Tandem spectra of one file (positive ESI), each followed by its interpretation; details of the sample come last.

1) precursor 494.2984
372.072 [4%] 339.157 [19%][C19H21N3O3+•] 334.252 [16%][C24H32N+] 302.225 [5%]
283.188 [22%] 282.185 [100%][C19H24NO+] 281.177 [5%] 269.175 [6%][C15H25O4+]
226.123 [23%][C15H16NO+] 212.106 [5%][C14H14NO+] 148.813 [5%] 128.058 [27%]
105.058 [4%] 85.036 [5%]
-> Likely formula C29H39N3O4 ([M+H]+, ion C29H40N3O4+). tR 9.8 min.
Structure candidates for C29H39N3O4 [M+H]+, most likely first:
C=CC(C)(C)C(=O)Nc1c(CC=C(C)C)cc(CC=C(C)C)cc1C(=O)CC1NC(=O)C(C)NC1=O, p=0.16
something else, p=0.84

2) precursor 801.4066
472.524 [7%] 412.199 [100%] 334.154 [12%] 328.051 [7%]
323.158 [8%] 322.153 [56%][C17H21N3NaO2+] 321.147 [9%] 266.093 [36%]
254.092 [53%][C14H12N3O2+] 241.991 [6%] 159.961 [5%] 136.972 [5%]
69.070 [6%][C5H9+]
-> Likely formula C24H27N3O2 ([2M+Na]+, ion C48H54N6NaO4+). Class: Indoles and derivatives. This ion alone may not settle the call. tR 9.7 min.

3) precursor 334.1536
334.153 [100%][precursor] 319.129 [20%] 318.123 [19%][C19H16N3O2+] 306.159 [22%][C19H20N3O+]
304.106 [4%] 292.108 [19%][C17H14N3O2+] 291.098 [7%] 279.096 [6%]
278.092 [22%][C16H12N3O2+] 266.091 [11%] 265.084 [5%] 238.141 [10%]
237.138 [70%][C16H17N2+] 235.122 [5%][C16H15N2+] 222.114 [4%] 209.119 [7%]
208.112 [5%][C15H14N+] 196.111 [5%][C14H14N+]
-> Level 4: C20H20N3O2+. tR 10.3 min.

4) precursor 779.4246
390.216 [8%] 335.156 [4%] 334.153 [43%] 323.157 [9%]
322.154 [100%] 321.146 [20%][C17H17N6O+] 320.138 [3%] 306.159 [3%]
306.122 [3%] 278.092 [3%] 267.095 [5%] 266.092 [82%][C15H12N3O2+]
255.095 [5%] 254.092 [77%][C14H12N3O2+] 253.084 [7%][C12H9N6O+] 226.097 [3%]
205.097 [4%] 69.070 [17%][C5H9+]
-> Ion formula C48H55N6O4+; adduct and structure open. Class: Indoles and derivatives. tR 9.8 min.
Structure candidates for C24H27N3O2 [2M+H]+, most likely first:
C=CC(C)(C)c1[nH]c2cc(CC=C(C)C)ccc2c1C=c1nc(O)c(=C)nc1O, p=0.21
C=CC(C)(C)c1[nH]c2ccc(CC=C(C)C)cc2c1C=c1nc(O)c(=C)[nH]c1=O, p=0.07
C=CC(C)(C)c1[nH]c2c(CC=C(C)C)cccc2c1C=c1nc(O)c(=C)[nH]c1=O, p=0.06
something else, p=0.66

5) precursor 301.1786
246.120 [12%] 245.117 [100%][C15H17O3+] 227.106 [12%][C15H15O2+] 217.122 [8%][C14H17O2+]
203.070 [4%][C12H11O3+] 201.090 [3%] 191.070 [3%] 190.059 [3%]
189.090 [2%][C12H13O2+] 189.054 [20%][C11H9O3+] 177.054 [4%] 175.075 [5%][C11H11O2+]
175.039 [6%][C10H7O3+] 173.059 [5%][C11H9O2+] 163.075 [2%][C10H11O2+] 161.059 [14%][C10H9O2+]
-> Level 2: C19H24O3 | [M+H]+ | CCCC=CC=Cc1c(O)cc(C=CC(C)C)c(O)c1C=O. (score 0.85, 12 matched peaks). tR 11.1 min.

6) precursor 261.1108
261.110 [29%][precursor] 233.081 [100%][C13H13O4+] 229.909 [5%] 215.070 [88%][C13H11O3+]
205.086 [8%][C12H13O3+] 191.069 [8%] 191.033 [24%][C10H7O4+] 190.026 [22%][C10H6O4+•]
187.076 [19%][C12H11O2+] 171.080 [5%][C12H11O+] 159.081 [8%][C11H11O+] 131.085 [5%][C10H11+]
81.884 [5%]
-> Ion formula C15H17O4+; adduct and structure open. tR 10.9 min.

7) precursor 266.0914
266.092 [88%][precursor] 251.069 [22%][C14H9N3O2+•] 239.099 [2%] 238.097 [40%][C14H12N3O+]
223.075 [3%] 215.080 [2%] 213.065 [2%] 197.070 [3%]
187.086 [5%] 170.078 [3%] 169.076 [100%][C11H9N2+] 98.984 [73%]
-> Ion formula C15H12N3O2+; adduct and structure open. May be an in-source fragment. tR 9.6 min.

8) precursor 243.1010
243.101 [100%][precursor] 228.078 [15%][C14H12O3+•] 225.091 [30%][C15H13O2+] 215.106 [25%][C14H15O2+]
201.054 [96%][C12H9O3+] 197.095 [53%][C14H13O+] 189.055 [23%][C11H9O3+] 188.046 [47%][C11H8O3+•]
187.076 [19%][C12H11O2+] 179.085 [9%][C14H11+] 175.039 [22%][C10H7O3+] 173.060 [17%][C11H9O2+]
169.101 [13%][C13H13+] 167.033 [5%] 161.060 [18%][C10H9O2+] 69.034 [5%][C4H5O+]
67.055 [5%][C5H7+] 55.055 [6%][C4H7+]
-> Ion formula C15H15O3+; adduct and structure open. tR 10.8 min.

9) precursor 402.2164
402.217 [36%][precursor] 387.194 [4%] 372.169 [3%] 346.154 [11%][C21H20N3O2+]
335.158 [5%] 334.152 [50%] 333.146 [100%][C20H19N3O2+•] 332.138 [6%][C20H18N3O2+]
319.127 [13%] 318.122 [70%][C19H16N3O2+] 306.159 [6%][C19H20N3O+] 305.200 [18%][C21H25N2+]
305.151 [5%] 292.107 [7%][C17H14N3O2+] 279.148 [4%] 237.138 [19%][C16H17N2+]
236.130 [5%] 69.070 [3%]
-> Likely formula C25H27N3O2 ([M+H]+, ion C25H28N3O2+). tR 10.6 min.

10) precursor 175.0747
175.075 [100%][precursor] 160.051 [16%][C10H8O2+•] 157.064 [5%][C11H9O+] 148.083 [2%]
147.080 [18%][C10H11O+] 133.065 [1%] 132.057 [1%] 131.085 [2%][C10H11+]
130.073 [2%] 129.070 [24%][C10H9+] 128.062 [1%] 119.085 [6%][C9H11+]
116.062 [1%] 107.049 [1%] 105.070 [3%][C8H9+] 105.034 [4%][C7H5O+]
91.055 [4%][C7H7+] 69.034 [5%][C4H5O+]
-> Ion formula C11H11O2+; adduct and structure open. tR 10.6 min.

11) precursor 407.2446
336.169 [13%][C20H22N3O2+] 335.156 [13%] 334.153 [65%] 323.156 [9%]
322.153 [69%] 321.146 [19%][C19H19N3O2+•] 320.138 [6%][C19H18N3O2+] 279.195 [4%]
278.189 [11%][C20H24N+] 267.095 [7%] 266.092 [56%][C15H12N3O2+] 255.095 [11%]
254.092 [100%][C14H12N3O2+] 253.084 [9%] 237.138 [8%][C16H17N2+] 226.096 [5%][C13H12N3O+]
210.127 [15%][C15H16N+] 69.070 [30%][C5H9+]
-> Likely formula C24H27N3O2 ([M+NH4]+, ion C24H31N4O2+). Class: Indoles and derivatives. tR 9.6 min.

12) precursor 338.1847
338.184 [44%][precursor] 282.123 [10%][C16H16N3O2+] 271.126 [4%] 270.123 [36%][C15H16N3O2+]
254.128 [3%] 212.140 [13%] 211.135 [100%][C15H17N+•] 210.127 [15%][C15H16N+]
199.086 [4%] 198.128 [3%] 196.112 [2%] 171.091 [9%][C11H11N2+]
170.083 [3%] 155.072 [4%] 69.070 [8%][C5H9+]
-> Best ion formula, uncertain: C20H24N3O2+. tR 9.8 min.

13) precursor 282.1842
282.185 [55%][precursor] 264.174 [14%][C19H22N+] 227.125 [5%] 226.122 [45%][C15H16NO+]
224.143 [17%][C16H18N+] 215.125 [9%] 214.122 [88%][C14H16NO+] 211.099 [8%]
208.112 [17%][C15H14N+] 198.127 [10%][C14H16N+] 197.115 [9%] 196.112 [100%][C14H14N+]
186.127 [8%][C13H16N+] 184.112 [5%][C13H14N+] 168.080 [12%][C12H10N+] 156.081 [14%][C11H10N+]
151.028 [4%] 69.070 [49%][C5H9+]
-> Ion formula C19H24NO+; adduct and structure open. tR 10.0 min.

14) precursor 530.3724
407.251 [15%] 406.248 [100%][C25H32N3O2+] 350.186 [12%][C21H24N3O2+] 339.188 [6%]
338.184 [96%] 335.259 [4%] 334.252 [47%][C24H32N+] 282.124 [4%][C16H16N3O2+]
279.196 [16%] 278.188 [41%] 270.123 [22%][C15H16N3O2+] 267.195 [4%]
266.190 [59%][C19H24N+] 264.175 [14%][C19H22N+] 210.128 [21%][C15H16N+] 198.127 [46%][C14H16N+]
141.900 [4%] 69.070 [4%][C5H9+]
-> Likely formula C34H47N3O2 ([M+H]+, ion C34H48N3O2+). Class: Prenol lipids. tR 10.7 min.

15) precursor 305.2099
287.220 [2%] 286.219 [6%] 250.151 [12%] 249.148 [100%][C15H21O3+]
231.137 [4%][C15H19O2+] 175.075 [5%][C11H11O2+] 165.054 [4%][C9H9O3+] 163.075 [4%][C10H11O2+]
161.059 [6%][C10H9O2+] 151.039 [2%][C8H7O3+] 137.059 [2%][C8H9O2+] 111.117 [3%]
75.026 [2%] 69.070 [3%]
-> Tentative: Flavoglaucin (C19H28O3, [M+H]+), CCCCCCCc1c(O)cc(CC=C(C)C)c(O)c1C=O, or a close isomer. The spectrum does not separate it from CCCC=CCCc1c(O)cc(CCC(C)C)c(O)c1C=O. (Prenol lipids). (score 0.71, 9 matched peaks). tR 11.8 min.

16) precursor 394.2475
339.188 [15%] 338.184 [97%] 337.172 [6%] 326.184 [5%]
282.123 [16%][C16H16N3O2+] 271.126 [4%] 270.123 [40%][C15H16N3O2+] 269.110 [6%]
267.193 [16%] 266.189 [100%][C19H24N+] 257.111 [4%] 212.143 [7%][C15H18N+]
211.135 [17%][C15H17N+•] 210.127 [17%][C15H16N+] 199.130 [10%] 198.127 [99%][C14H16N+]
130.065 [13%][C9H8N+] 69.070 [12%][C5H9+]
-> Likely formula C24H31N3O2 ([M+H]+, ion C24H32N3O2+). tR 9.8 min.
Structure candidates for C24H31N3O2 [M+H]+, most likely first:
tardioxopiperazine A, C=CC(C)(C)c1[nH]c2ccc(CC=C(C)C)cc2c1CC1N=C(O)C(C)N=C1O, p=0.24
C=CC(C)(C)c1[nH]c2c(CC=C(C)C)cccc2c1CC1NC(=O)C(C)NC1=O, p=0.20
CC(C)=CCC12CC3C(=O)NC(C)C(=O)N3C1(CC=C(C)C)Nc1ccccc12, p=0.05
CC(C)=CCN1c2ccccc2C2(CC=C(C)C)CC3C(=O)NC(C)C(=O)N3C12, p=0.04
something else, p=0.47

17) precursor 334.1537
334.153 [27%][precursor] 320.134 [2%] 319.130 [13%][C19H17N3O2+•] 306.160 [4%]
304.107 [10%][C18H14N3O2+] 278.092 [3%] 266.092 [4%][C15H12N3O2+] 265.084 [4%]
238.141 [12%] 237.138 [100%][C16H17N2+] 222.115 [8%] 209.120 [3%]
-> Ion formula C20H20N3O2+; adduct and structure open. May be an in-source fragment. tR 9.5 min.

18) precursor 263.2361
263.234 [85%][precursor] 245.225 [76%][C18H29+] 175.147 [14%][C13H19+] 163.149 [11%][C12H19+]
161.132 [27%][C12H17+] 149.132 [16%][C11H17+] 147.117 [14%][C11H15+] 135.117 [30%][C10H15+]
133.101 [17%][C10H13+] 123.117 [33%][C9H15+] 121.101 [29%][C9H13+] 119.085 [29%][C9H11+]
109.101 [55%][C8H13+] 107.086 [16%][C8H11+] 95.086 [94%][C7H11+] 93.070 [18%][C7H9+]
81.070 [100%][C6H9+] 67.055 [48%][C5H7+]
-> Putatively 2,4,6-Tri-tert-butylphenol (C18H30O, [M+H]+): CC(C)(C)c1cc(C(C)(C)C)c(O)c(C(C)(C)C)c1 Regioisomers cannot be ruled out by MS2. Class: Benzene and substituted derivatives. tR 11.7 min.

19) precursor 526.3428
414.217 [26%][C26H28N3O2+] 403.217 [7%] 402.217 [78%][C25H28N3O2+] 401.209 [61%][C25H27N3O2+•]
390.220 [9%] 389.211 [29%][C24H27N3O2+•] 386.185 [14%][C24H24N3O2+] 347.159 [9%]
346.153 [76%] 337.033 [11%] 334.154 [100%][C20H20N3O2+] 333.144 [46%]
332.237 [9%][C24H30N+] 332.138 [14%] 322.155 [12%][C19H20N3O2+] 318.122 [11%][C19H16N3O2+]
266.093 [9%][C15H12N3O2+] 69.070 [8%][C5H9+]
-> Likely formula C34H43N3O2 ([M+H]+, ion C34H44N3O2+). tR 11.3 min.
Structure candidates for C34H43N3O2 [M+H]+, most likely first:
C=CC(C)(C)c1[nH]c2c(CC=C(C)C)cc(CC=C(C)C)c(CC=C(C)C)c2c1C=c1[nH]c(=O)c(=C)[nH]c1=O (in silico), p=0.13
something else, p=0.87

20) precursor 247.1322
247.132 [100%][precursor] 229.122 [27%][C15H17O2+] 217.122 [7%][C14H17O2+] 201.091 [4%][C13H13O2+]
187.075 [19%][C12H11O2+] 177.090 [7%][C11H13O2+] 177.054 [3%][C10H9O3+] 175.074 [16%][C11H11O2+]
173.060 [11%][C11H9O2+] 165.054 [4%][C9H9O3+] 163.075 [8%][C10H11O2+] 161.059 [28%][C10H9O2+]
159.080 [3%][C11H11O+] 149.059 [3%][C9H9O2+] 145.064 [17%][C10H9O+] 137.060 [13%][C8H9O2+]
124.087 [3%] 57.070 [4%][C4H9+]
-> Ion formula C15H19O3+; adduct and structure open. tR 11.0 min.

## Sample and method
Listed for the study as a whole: Bacteria, Fungi
Mass spectrometer: Q Exactive Plus
Material: building material coupon swab
Setting: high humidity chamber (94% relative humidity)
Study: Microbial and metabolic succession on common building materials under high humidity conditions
Tags: metabolomics, built environment
Repository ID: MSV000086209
